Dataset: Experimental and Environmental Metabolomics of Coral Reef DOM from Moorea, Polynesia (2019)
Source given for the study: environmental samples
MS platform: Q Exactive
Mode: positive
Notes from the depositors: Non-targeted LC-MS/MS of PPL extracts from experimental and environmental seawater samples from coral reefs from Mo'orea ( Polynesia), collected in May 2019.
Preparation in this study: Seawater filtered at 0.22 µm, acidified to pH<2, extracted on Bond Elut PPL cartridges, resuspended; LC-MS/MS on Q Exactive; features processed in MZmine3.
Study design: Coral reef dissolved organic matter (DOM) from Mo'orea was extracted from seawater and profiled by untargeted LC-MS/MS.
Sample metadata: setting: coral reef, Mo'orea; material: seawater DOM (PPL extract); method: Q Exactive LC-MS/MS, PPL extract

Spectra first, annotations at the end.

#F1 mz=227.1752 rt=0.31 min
227.1757(56%) = C12H23N2O2+ precursor
209.1654(31%) = C12H21N2O+
209.1176(3%)
209.0813(3%)
191.1068(3%)
181.0862(5%)
173.1324(3%)
167.1065(3%)
167.0706(4%)
163.1480(5%)
163.1118(3%)
163.0758(3%)
153.0910(4%) = C9H13O2+
139.1118(3%)
139.0753(5%) = C8H11O2+
135.1168(3%)
135.0806(7%) = C9H11O+
131.0853(3%)
125.0959(3%)
125.0596(4%) = C7H9O2+
123.1166(3%)
123.0803(4%)
121.1012(8%) = C9H13+
121.0648(4%)
111.0805(4%)
109.1014(5%) = C8H13+
107.0853(10%) = C8H11+
100.1121(100%) = C6H14N+
97.1012(4%)
97.0649(4%) = C6H9O+
95.0856(7%) = C7H11+
95.0488(3%)
93.0700(7%) = C7H9+
83.0856(8%) = C6H11+
81.0700(8%) = C6H9+
79.0543(3%)
#F2 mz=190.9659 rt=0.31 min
190.9660(83%) = C7H5Cl2O2+ precursor
172.9555(100%) = C7H3Cl2O+
146.9762(24%) = C6H5Cl2+
139.0057(8%)
129.0101(18%)
111.0440(4%)
86.9997(2%)
#F3 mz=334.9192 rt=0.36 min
334.9196(28%) = C13H7Cl4O2+ precursor
317.1767(5%)
317.1393(7%)
316.9091(100%) = C13H5Cl4O+
299.1655(3%)
299.1310(3%)
290.9302(11%) = C12H7Cl4+
289.1452(5%)
281.9400(15%) = C13H5Cl3O+•
275.1296(3%)
271.1336(5%)
257.1188(3%)
255.9607(20%) = C12H7Cl3+•
254.9533(12%) = C12H6Cl3+
253.9451(7%)
243.1393(3%)
243.1020(2%)
229.1224(2%)
219.9843(27%) = C12H6Cl2+•
219.1025(2%)
215.1074(3%)
211.1129(3%)
201.0919(3%)
197.1333(2%)
191.1071(3%)
187.1130(2%)
173.0969(4%)
171.1172(3%)
159.1175(4%)
157.1011(2%)
149.0967(2%)
147.0813(3%)
145.1019(3%)
119.0858(3%)
109.0651(2%)
93.0703(2%)
#F4 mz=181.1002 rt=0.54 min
181.1000(19%) = C6H17N2O2S+ precursor
164.0738(75%) = C6H14NO2S+
163.0896(5%) = C6H15N2OS+
146.0632(100%) = C6H12NOS+
145.0792(22%) = C6H13N2S+
138.0581(5%) = C4H12NO2S+
135.0805(3%)
121.1009(2%)
120.0476(9%) = C4H10NOS+
96.9952(11%)
#F5 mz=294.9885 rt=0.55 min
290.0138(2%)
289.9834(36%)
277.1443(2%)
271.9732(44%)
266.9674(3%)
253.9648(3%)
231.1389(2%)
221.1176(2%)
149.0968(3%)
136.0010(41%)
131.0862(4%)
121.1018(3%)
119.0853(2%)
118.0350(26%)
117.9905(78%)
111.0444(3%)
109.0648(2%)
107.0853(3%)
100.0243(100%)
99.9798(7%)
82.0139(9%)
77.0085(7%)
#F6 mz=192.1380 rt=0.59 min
192.1382(87%) = C12H18NO+ precursor
128.0193(13%)
119.0492(100%) = C8H7O+
109.0648(3%)
100.0758(5%) = C5H10NO+
100.0244(2%)
91.0544(2%)
#F7 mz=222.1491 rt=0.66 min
222.1487(100%) = C13H20NO2+ precursor
204.1404(1%)
204.1204(1%)
204.1038(2%)
178.1223(1%) = C11H16NO+
176.1064(1%) = C11H14NO+
164.1433(1%)
162.0910(1%) = C10H12NO+
116.0706(14%) = C5H10NO2+
107.0855(10%) = C8H11+
105.0699(1%)
98.0600(2%) = C5H8NO+
91.0541(1%) = C7H7+
#F8 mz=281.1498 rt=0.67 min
281.1507(100%) = C14H21N2O4+ precursor
264.1263(1%)
264.0889(1%)
263.1779(1%)
263.1393(20%) = C14H19N2O3+
263.1037(6%)
249.1235(1%) = C13H17N2O3+
245.1285(19%) = C14H17N2O2+
245.0927(1%)
237.1227(2%) = C12H17N2O3+
236.0898(1%)
235.1429(1%)
235.1077(2%) = C12H15N2O3+
221.1285(1%) = C12H17N2O2+
221.0932(1%)
220.0975(1%)
219.1480(1%)
219.1126(2%) = C12H15N2O2+
217.1338(1%) = C13H17N2O+
217.0997(1%)
207.1130(1%) = C11H15N2O2+
193.1337(1%) = C11H17N2O+
193.0981(1%) = C10H13N2O2+
181.0971(1%)
179.1177(1%)
177.1026(1%)
165.1024(3%) = C9H13N2O+
163.0863(1%) = C9H11N2O+
162.0415(1%)
152.0702(1%)
147.0916(4%) = C9H11N2+
144.0656(1%)
136.0617(1%)
123.0792(1%)
122.0712(1%)
120.0807(1%)
#F9 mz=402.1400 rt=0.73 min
385.1131(40%) = C17H21O10+
367.1394(18%)
367.1017(100%) = C17H19O9+
367.0653(14%)
349.1289(33%)
349.0921(71%) = C17H17O8+
349.0553(12%)
339.1094(36%)
339.0703(13%) = C15H15O9+
331.1181(30%)
331.0808(34%) = C17H15O7+
321.1337(13%)
321.0971(65%) = C16H17O7+
307.0818(11%) = C15H15O7+
305.1018(11%) = C16H17O6+
303.1229(26%)
303.0865(43%) = C16H15O6+
293.1019(14%) = C15H17O6+
285.1127(20%)
285.0760(16%) = C16H13O5+
275.0915(32%) = C15H15O5+
261.0760(18%) = C14H13O5+
259.0963(15%) = C15H15O4+
257.1175(14%) = C16H17O3+
257.0799(20%) = C15H13O4+
247.0966(16%) = C14H15O4+
233.0802(15%) = C13H13O4+
231.1017(15%) = C14H15O3+
229.0863(16%) = C14H13O3+
217.0845(12%)
215.1059(14%) = C14H15O2+
213.0915(17%) = C14H13O2+
203.1060(11%) = C13H15O2+
201.0910(16%) = C13H13O2+
187.0752(11%) = C12H11O2+
157.1013(12%) = C12H13+
#F10 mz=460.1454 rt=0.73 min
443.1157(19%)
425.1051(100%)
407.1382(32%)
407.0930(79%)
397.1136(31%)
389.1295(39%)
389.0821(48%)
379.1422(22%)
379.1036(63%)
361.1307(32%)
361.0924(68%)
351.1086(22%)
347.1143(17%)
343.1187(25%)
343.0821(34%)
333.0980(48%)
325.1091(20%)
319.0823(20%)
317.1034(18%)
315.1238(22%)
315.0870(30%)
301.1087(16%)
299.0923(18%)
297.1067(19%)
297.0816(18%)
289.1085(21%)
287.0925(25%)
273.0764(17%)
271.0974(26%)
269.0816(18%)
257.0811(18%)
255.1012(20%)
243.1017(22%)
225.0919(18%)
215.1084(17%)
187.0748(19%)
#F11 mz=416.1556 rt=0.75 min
416.1601(19%) = C18H26NO10+ precursor
399.1364(38%)
399.0912(33%)
381.1186(100%) = C18H21O9+
381.0813(61%)
363.1450(18%)
363.1076(79%) = C18H19O8+
363.0700(41%)
353.1186(22%)
353.0837(36%)
345.1344(20%)
345.0970(48%) = C18H17O7+
335.1135(60%) = C17H19O7+
335.0756(48%) = C16H15O8+
321.0974(21%) = C16H17O7+
317.1022(65%) = C17H17O6+
317.0653(18%) = C16H13O7+
307.0816(22%) = C15H15O7+
303.0862(22%) = C16H15O6+
299.0910(32%) = C17H15O5+
289.1068(35%) = C16H17O5+
289.0707(25%) = C15H13O6+
275.0926(17%)
273.1122(24%) = C16H17O4+
271.0967(31%) = C16H15O4+
271.0598(17%) = C15H11O5+
261.1124(16%) = C15H17O4+
257.0807(20%) = C15H13O4+
245.0805(24%)
243.1008(17%) = C15H15O3+
231.1018(18%) = C14H15O3+
229.0855(21%)
227.1069(25%) = C15H15O2+
217.0863(17%) = C13H13O3+
201.0907(18%) = C13H13O2+
199.0756(18%) = C13H11O2+
#F12 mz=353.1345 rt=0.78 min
353.1353(100%) = C16H21N2O7+ precursor
336.1518(8%)
336.1081(23%) = C16H18NO7+
335.9738(13%)
335.1995(6%)
335.1609(13%)
335.1246(67%) = C16H19N2O6+
335.0859(20%)
318.1011(14%)
317.1119(14%)
317.0759(6%)
308.1181(12%)
307.1295(15%) = C15H19N2O5+
307.0942(7%)
293.1131(6%) = C14H17N2O5+
291.1312(8%)
291.0965(7%)
290.1044(14%)
289.1174(14%) = C15H17N2O4+
289.0819(9%) = C14H13N2O5+
271.1045(7%)
246.1124(7%) = C14H16NO3+
244.0985(6%)
201.0911(6%) = C13H13O2+
164.0708(8%) = C9H10NO2+
154.0500(7%) = C7H8NO3+
147.0807(8%) = C10H11O+
138.0545(8%) = C7H8NO2+
136.0760(8%) = C8H10NO+
124.0759(9%) = C7H10NO+
123.0806(5%) = C8H11O+
121.0645(6%) = C8H9O+
119.0858(7%) = C9H11+
110.0600(7%) = C6H8NO+
109.0650(8%) = C7H9O+
95.0493(7%) = C6H7O+
#F13 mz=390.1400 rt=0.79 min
373.1111(62%)
355.1026(100%) = C16H19O9+
355.0663(44%)
337.1281(35%)
337.0916(95%) = C16H17O8+
337.0552(24%)
327.1077(48%) = C15H19O8+
327.0714(30%) = C14H15O9+
319.1146(26%)
319.0804(51%) = C16H15O7+
313.0927(20%) = C14H17O8+
309.0962(77%) = C15H17O7+
309.0640(24%)
291.1201(28%)
291.0864(84%) = C15H15O6+
281.0656(25%) = C13H13O7+
277.0718(20%)
273.0760(43%) = C15H13O5+
263.0914(45%) = C14H15O5+
263.0548(27%) = C13H11O6+
255.1009(20%)
249.0751(31%) = C13H13O5+
247.0955(26%)
245.0810(39%) = C14H13O4+
229.0860(31%) = C14H13O3+
221.0804(23%) = C12H13O4+
217.0855(36%) = C13H13O3+
203.0705(33%) = C12H11O3+
201.0908(23%) = C13H13O2+
191.0701(24%) = C11H11O3+
189.0545(23%) = C11H9O3+
175.0757(20%) = C11H11O2+
173.0962(21%) = C12H13O+
159.0808(24%) = C11H11O+
135.0801(23%) = C9H11O+
111.0440(21%) = C6H7O2+
#F14 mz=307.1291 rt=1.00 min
307.1299(100%) = C15H19N2O5+ precursor
290.1062(2%)
289.1519(2%)
289.1187(12%) = C15H17N2O4+
289.0829(3%)
279.1343(1%) = C14H19N2O4+
278.1505(4%)
271.1068(3%)
263.1756(1%)
263.1400(2%) = C14H19N2O3+
261.1252(3%)
261.0864(2%) = C13H13N2O4+
245.1285(2%) = C14H17N2O2+
244.0967(2%) = C14H14NO3+
243.1126(2%) = C14H15N2O2+
217.0977(1%) = C12H13N2O2+
206.1179(2%) = C12H16NO2+
188.1072(1%) = C12H14NO+
177.1148(5%) = C11H15NO+•
176.1069(5%) = C11H14NO+
176.0707(1%) = C10H10NO2+
174.0914(1%) = C11H12NO+
173.0954(1%) = C12H13O+
162.0912(1%) = C10H12NO+
157.1012(1%) = C12H13+
153.0545(1%) = C8H9O3+
152.0704(1%) = C8H10NO2+
137.0600(1%) = C8H9O2+
136.0760(1%) = C8H10NO+
124.0760(1%) = C7H10NO+
122.0603(1%) = C7H8NO+
110.0603(1%) = C6H8NO+
98.0601(1%) = C5H8NO+
97.0648(1%) = C6H9O+
95.0493(1%) = C6H7O+
83.0492(1%) = C5H7O+
#F15 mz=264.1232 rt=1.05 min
264.1239(100%) = C14H18NO4+ precursor
247.1108(2%)
247.0715(1%)
246.1490(2%)
246.1120(6%) = C14H16NO3+
246.0764(2%)
236.0927(1%) = C12H14NO4+
229.1070(1%)
228.1024(1%) = C14H14NO2+
220.1309(2%)
220.0956(1%)
219.1141(1%)
218.1172(3%) = C13H16NO2+
218.0820(1%) = C12H12NO3+
211.0970(1%) = C11H15O4+
204.1010(2%) = C12H14NO2+
202.1227(1%) = C13H16NO+
200.1065(1%) = C13H14NO+
190.1228(1%) = C12H16NO+
190.0869(1%) = C11H12NO2+
190.0710(2%)
183.1017(1%) = C10H15O3+
176.0704(1%) = C10H10NO2+
156.1383(1%)
154.0865(1%) = C8H12NO2+
144.0656(15%) = C6H10NO3+
125.0597(1%) = C7H9O2+
120.0803(1%) = C8H10N+
113.0597(1%) = C6H9O2+
112.0753(1%) = C6H10NO+
111.0442(1%) = C6H7O2+
110.0599(1%) = C6H8NO+
108.0807(1%) = C7H10N+
105.0701(1%) = C8H9+
101.0598(1%) = C5H9O2+
98.0602(1%) = C5H8NO+
#F16 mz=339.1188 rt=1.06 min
339.1191(100%) = C15H19N2O7+ precursor
322.1347(12%)
322.0936(13%)
321.1449(23%)
321.1085(56%) = C15H17N2O6+
304.0840(5%)
303.1333(14%)
303.1028(14%)
294.1426(6%)
294.0988(8%)
293.1495(6%)
293.1133(17%) = C14H17N2O5+
279.0984(7%) = C13H15N2O5+
277.1189(9%) = C14H17N2O4+
276.1275(6%)
276.0880(6%)
275.1381(7%)
275.1021(13%) = C14H15N2O4+
261.0837(5%)
260.0918(4%) = C14H14NO4+
259.1072(7%) = C14H15N2O3+
249.1243(6%) = C13H17N2O3+
247.1083(6%) = C13H15N2O3+
232.0968(7%) = C13H14NO3+
231.1133(5%) = C13H15N2O2+
204.1025(5%) = C12H14NO2+
168.0655(4%) = C8H10NO3+
165.0907(5%) = C10H13O2+
162.0918(6%) = C10H12NO+
159.0808(4%) = C11H11O+
138.0551(4%) = C7H8NO2+
136.0757(6%) = C8H10NO+
135.0804(4%) = C9H11O+
124.0759(6%) = C7H10NO+
99.0443(4%) = C5H7O2+
95.0494(4%) = C6H7O+
#F17 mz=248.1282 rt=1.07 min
248.1284(100%) = C14H18NO3+ precursor
231.0767(1%)
230.1547(1%)
230.1173(4%) = C14H16NO2+
230.0822(1%)
220.1336(1%) = C13H18NO2+
220.0966(1%) = C12H14NO3+
213.1122(1%)
213.0756(1%)
206.1182(1%) = C12H16NO2+
204.1005(1%)
202.1232(1%) = C13H16NO+
202.0870(1%) = C12H12NO2+
198.0762(1%)
195.1013(1%) = C11H15O3+
195.0641(1%)
188.0707(1%) = C11H10NO2+
178.0858(1%) = C10H12NO2+
176.1070(1%) = C11H14NO+
174.0918(1%) = C11H12NO+
167.0701(1%) = C9H11O3+
156.0654(1%) = C7H10NO3+
140.0703(1%) = C7H10NO2+
139.1119(1%) = C9H15O+
138.0551(1%) = C7H8NO2+
125.0598(1%) = C7H9O2+
114.0545(1%) = C5H8NO2+
112.0755(1%) = C6H10NO+
111.0440(1%) = C6H7O2+
110.0597(1%) = C6H8NO+
104.0707(1%) = C4H10NO2+
99.0438(1%) = C5H7O2+
95.0493(1%) = C6H7O+
93.0699(1%) = C7H9+
85.0286(1%) = C4H5O2+
83.0492(1%) = C5H7O+
#F18 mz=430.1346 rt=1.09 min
413.1084(49%) = C18H21O11+
395.0964(100%) = C18H19O10+
377.1319(37%) = C15H23NO10+•
377.0826(63%)
367.1043(35%)
367.0638(13%)
359.1140(26%)
359.0748(35%)
353.0886(13%)
349.1304(21%)
349.0927(71%) = C17H17O8+
349.0555(17%) = C16H13O9+
331.1182(33%)
331.0814(45%) = C17H15O7+
321.0980(21%)
313.1077(23%)
313.0711(15%) = C17H13O6+
305.1012(13%) = C16H17O6+
303.0865(32%) = C16H15O6+
295.0963(13%)
289.0718(17%)
287.0913(21%) = C16H15O5+
285.1119(18%) = C17H17O4+
285.0763(27%) = C16H13O5+
275.0926(14%)
259.0965(17%) = C15H15O4+
257.0811(16%) = C15H13O4+
243.0652(14%)
241.0859(13%) = C15H13O3+
227.0708(14%) = C14H11O3+
217.0869(17%) = C13H13O3+
215.1072(14%) = C14H15O2+
215.0708(17%) = C13H11O3+
213.0903(13%) = C14H13O2+
201.0918(17%) = C13H13O2+
199.0748(14%) = C13H11O2+

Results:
F1 (227.1752): Ion formula probably C12H23N2O2+. Confidence 0.89.
F2 (190.9659): Likely formula C7H4Cl2O2 ([M+H]+, ion C7H5Cl2O2+).
Chance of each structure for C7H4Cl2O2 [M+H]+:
- 2,4-Dichlorobenzoic acid, O=C(O)c1ccc(Cl)cc1Cl: 0.30
- 2,6-dichlorobenzoic acid, O=C(O)c1c(Cl)cccc1Cl: 0.10
- 2,5-dichlorobenzoic acid, O=C(O)c1cc(Cl)ccc1Cl: 0.09
- 3,4-dichlorobenzoic acid, O=C(O)c1ccc(Cl)c(Cl)c1: 0.05
- 2,3-dichlorobenzoic acid, O=C(O)c1cccc(Cl)c1Cl: 0.05
- something else: 0.41
F3 (334.9192): Likely formula C13H6Cl4O2 ([M+H]+, ion C13H7Cl4O2+). Likely class: Benzene and substituted derivatives. Confidence 0.96.
F4 (181.1002): Likely formula C6H16N2O2S ([M+H]+, ion C6H17N2O2S+). Confidence 0.77.
F5 (294.9885): Not annotated.
F6 (192.1380): Ion formula C12H18NO+; adduct and structure open. Likely class: Benzene and substituted derivatives. Confidence 1.00.
F7 (222.1491): Ion formula C13H20NO2+; adduct and structure open.
F8 (281.1498): Ion formula C14H21N2O4+; adduct and structure open.
F9 (402.1400): Likely formula C17H20O10 ([M+NH4]+, ion C17H24NO10+). Confidence 0.94.
F10 (460.1454): No annotation.
F11 (416.1556): Likely formula C18H22O10 ([M+NH4]+, ion C18H26NO10+). Confidence 0.98.
F12 (353.1345): Ion formula C16H21N2O7+; adduct and structure open.
F13 (390.1400): Likely formula C16H20O10 ([M+NH4]+, ion C16H24NO10+).
F14 (307.1291): Ion formula probably C15H19N2O5+.
F15 (264.1232): Ion formula C14H18NO4+; adduct and structure open. Confidence 1.00.
F16 (339.1188): Ion formula C15H19N2O7+; adduct and structure open. Confidence 0.97.
F17 (248.1282): Ion formula C14H18NO3+; adduct and structure open.
Chance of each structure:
- O=C1CC2CCCCC23c2cc(O)oc2CCN13 as [M+H]+: 0.14
- CCC1C2C(=O)NCCCC2OC12C=C(C)C(=O)O2 as [M+H-H2O]+: 0.04
- something else: 0.82
F18 (430.1346): Ion formula C18H24NO11+; adduct and structure open.
